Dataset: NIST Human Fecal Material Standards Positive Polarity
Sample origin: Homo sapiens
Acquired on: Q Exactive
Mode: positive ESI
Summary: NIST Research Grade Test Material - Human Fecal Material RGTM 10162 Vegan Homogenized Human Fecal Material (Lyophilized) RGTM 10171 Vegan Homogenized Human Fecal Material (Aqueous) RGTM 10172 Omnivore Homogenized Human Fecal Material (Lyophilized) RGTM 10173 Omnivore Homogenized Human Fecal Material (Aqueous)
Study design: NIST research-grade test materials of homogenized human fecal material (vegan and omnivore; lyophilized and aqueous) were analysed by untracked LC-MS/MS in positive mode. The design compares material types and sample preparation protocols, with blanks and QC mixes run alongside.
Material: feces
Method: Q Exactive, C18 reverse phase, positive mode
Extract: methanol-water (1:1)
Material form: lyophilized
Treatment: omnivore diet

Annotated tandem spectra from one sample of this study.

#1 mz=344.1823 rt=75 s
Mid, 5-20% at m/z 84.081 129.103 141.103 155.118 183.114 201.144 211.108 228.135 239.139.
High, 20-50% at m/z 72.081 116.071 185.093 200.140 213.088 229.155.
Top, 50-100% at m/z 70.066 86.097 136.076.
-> Ion formula C15H26N3O6+; adduct and structure open. This ion alone may not settle the call. Estimated probability 0.97.
Assigned peaks: 70.066 C4H8N+; 72.081 C4H10N+; 84.081 C5H10N+; 86.097 C5H12N+; 116.071 C5H10NO2+; 129.103 C6H13N2O+; 136.076 C8H10NO+; 141.103 C7H13N2O+; 155.118 C8H15N2O+; 183.114 C9H15N2O2+; 185.093 C8H13N2O3+; 200.140 C9H18N3O2+; 211.108 C10H15N2O3+; 213.088 C9H13N2O4+; 228.135 C10H18N3O3+; 229.155 C11H21N2O3+; 239.139 C12H19N2O3+

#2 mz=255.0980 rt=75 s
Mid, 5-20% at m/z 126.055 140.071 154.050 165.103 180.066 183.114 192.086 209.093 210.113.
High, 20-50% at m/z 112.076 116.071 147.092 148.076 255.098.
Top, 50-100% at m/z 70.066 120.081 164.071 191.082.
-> Ion formula C11H15N2O5+; adduct and structure open. Estimated probability 0.99.
Assigned peaks: 70.066 C4H8N+; 112.076 C6H10NO+; 116.071 C5H10NO2+; 120.081 C8H10N+; 126.055 C6H8NO2+; 140.071 C7H10NO2+; 147.092 C9H11N2+; 148.076 C9H10NO+; 154.050 C7H8NO3+; 164.071 C9H10NO2+ loss of C2H5NO3; 165.103 C9H13N2O+ loss of C2H2O4; 180.066 C9H10NO3+ loss of C2H5NO2; 183.114 C9H15N2O2+ loss of C2O3; 191.082 C10H11N2O2+ loss of CH2O2 + H2O; 209.093 C10H13N2O3+ loss of CH2O2; 255.098 C11H15N2O5+ (precursor)

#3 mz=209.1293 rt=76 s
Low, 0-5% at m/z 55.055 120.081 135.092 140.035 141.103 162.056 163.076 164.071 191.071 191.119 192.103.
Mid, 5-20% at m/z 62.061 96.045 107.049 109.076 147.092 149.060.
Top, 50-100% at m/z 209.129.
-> Ion formula C11H17N2O2+; adduct and structure open. Estimated probability 0.92.
Assigned peaks: 55.055 C4H7+; 62.061 C2H8NO+; 96.045 C5H6NO+; 107.049 C7H7O+; 109.076 C6H9N2+; 120.081 C8H10N+ loss of C3H7NO2; 135.092 C8H11N2+ loss of C3H6O2; 141.103 C7H13N2O+ loss of C4H4O; 147.092 C9H11N2+ loss of C2H6O2; 149.060 C9H9O2+ loss of C2H8N2; 163.076 C10H11O2+ loss of CH6N2; 164.071 C9H10NO2+ loss of C2H7N; 191.119 C11H15N2O+ loss of H2O; 192.103 C11H14NO2+ loss of NH3; 209.129 C11H17N2O2+ (precursor)
